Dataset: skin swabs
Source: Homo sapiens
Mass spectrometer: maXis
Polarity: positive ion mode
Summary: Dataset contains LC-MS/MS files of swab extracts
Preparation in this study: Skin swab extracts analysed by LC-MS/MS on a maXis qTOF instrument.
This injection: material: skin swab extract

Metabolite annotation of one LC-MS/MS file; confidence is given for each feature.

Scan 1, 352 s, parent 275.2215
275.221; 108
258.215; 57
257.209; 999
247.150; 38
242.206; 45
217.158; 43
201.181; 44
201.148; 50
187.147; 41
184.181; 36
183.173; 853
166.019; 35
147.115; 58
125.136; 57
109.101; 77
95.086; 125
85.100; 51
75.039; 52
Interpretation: Lipid MG 12:0 (C15H30O4, [M+H]+); chains and positions are not fixed. (p = 0.90).
Assigned peaks: 275.221: C15H31O4+ precursor | 257.209: C15H29O3+ loss of H2O | 201.148: C11H21O3+ loss of C4H10O | 187.147: C14H19+ loss of CH12O4 | 183.173: C12H23O+ loss of C3H8O3 | 109.101: C8H13+ loss of C7H18O4 | 95.086: C7H11+ loss of C8H20O4 | 85.100: C6H13+ loss of C9H18O4

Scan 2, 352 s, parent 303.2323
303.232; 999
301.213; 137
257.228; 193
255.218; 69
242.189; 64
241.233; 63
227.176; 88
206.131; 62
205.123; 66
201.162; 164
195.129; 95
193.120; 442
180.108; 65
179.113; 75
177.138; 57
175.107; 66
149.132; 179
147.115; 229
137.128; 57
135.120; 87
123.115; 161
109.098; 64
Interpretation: The ion is C20H31O2+. (p = 0.92).
Possible structures for C20H30O2 [M+H]+ (probability): (5xi,9xi,13alpha)-Pimara-7,15-dien-18-oic acid, C=CC1(C)CCC2C(=CCC3C(C)(C(=O)O)CCCC23C)C1 (38%) | something else (62%)
Assigned peaks: 303.232: C20H31O2+ precursor | 257.228: C19H29+ loss of CH2O2 | 205.123: C13H17O2+ loss of C7H14 | 201.162: C15H21+ loss of C5H10O2 | 193.120: C12H17O2+ loss of C8H14 | 149.132: C11H17+ loss of C9H14O2 | 147.115: C11H15+ loss of C9H16O2 | 123.115: C9H15+ loss of C11H16O2

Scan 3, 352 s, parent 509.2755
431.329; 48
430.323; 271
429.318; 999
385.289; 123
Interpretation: C22H46NaO9S+; most likely C22H46O9S as [M+Na]+. No structure assigned. Class: Organic sulfuric acids and derivatives. (p = 0.93).
Possible structures for C22H46O9S [M+Na]+ (probability): C12-alkyl-5-ethoxy-sulfate, CCCCCCCCCCCCOCCOCCOCCOCCOCCOS(=O)(=O)O (43%) | something else (57%)
Assigned peaks: 429.318: C22H46NaO6+ loss of SO3 | 385.289: C20H42NaO5+ loss of C2H4O4S

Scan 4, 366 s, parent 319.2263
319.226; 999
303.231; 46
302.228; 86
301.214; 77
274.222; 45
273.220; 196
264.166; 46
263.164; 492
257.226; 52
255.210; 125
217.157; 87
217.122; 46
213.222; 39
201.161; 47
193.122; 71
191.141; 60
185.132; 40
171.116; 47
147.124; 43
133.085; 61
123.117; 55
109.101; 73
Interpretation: The ion is C20H31O3+. (p = 1.00).
Assigned peaks: 319.226: C20H31O3+ precursor | 301.214: C20H29O2+ loss of H2O | 273.220: C19H29O+ loss of CH2O2 | 263.164: C16H23O3+ loss of C4H8 | 257.226: C19H29+ loss of CH2O3 | 255.210: C19H27+ loss of CH2O2 + H2O | 217.157: C15H21O+ loss of C5H10O2 | 217.122: C14H17O2+ loss of C6H14O | 201.161: C15H21+ loss of C5H10O3 | 193.122: C12H17O2+ loss of C8H14O | 191.141: C13H19O+ loss of C7H12O2 | 185.132: C14H17+ loss of C6H14O3 | 171.116: C13H15+ loss of C7H16O3 | 123.117: C9H15+ loss of C11H16O3 | 109.101: C8H13+

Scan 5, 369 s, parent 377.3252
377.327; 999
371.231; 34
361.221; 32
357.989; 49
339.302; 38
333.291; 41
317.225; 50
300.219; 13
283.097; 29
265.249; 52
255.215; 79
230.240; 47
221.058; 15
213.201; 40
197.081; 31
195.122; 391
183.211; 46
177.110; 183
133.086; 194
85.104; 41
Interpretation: C21H45O5+; most likely C21H44O5 as [M+H]+. No structure assigned. (p = 0.91).
Possible structures for C21H44O5 [M+H]+ (probability): 2-[2-[2-(2-tridecoxyethoxy)ethoxy]ethoxy]ethanol, CCCCCCCCCCCCCOCCOCCOCCOCCO (46%) | 2-[2-[2-(2-tridecan-6-yloxyethoxy)ethoxy]ethoxy]ethanol, CCCCCCCC(CCCCC)OCCOCCOCCOCCO (4%) | 2-[2-[2-(2-tridecan-5-yloxyethoxy)ethoxy]ethoxy]ethanol, CCCCCCCCC(CCCC)OCCOCCOCCOCCO (3%) | something else (47%)
Assigned peaks: 377.327: C21H45O5+ precursor | 195.122: C8H19O5+ loss of C13H26 | 183.211: C13H27+ loss of C8H18O5
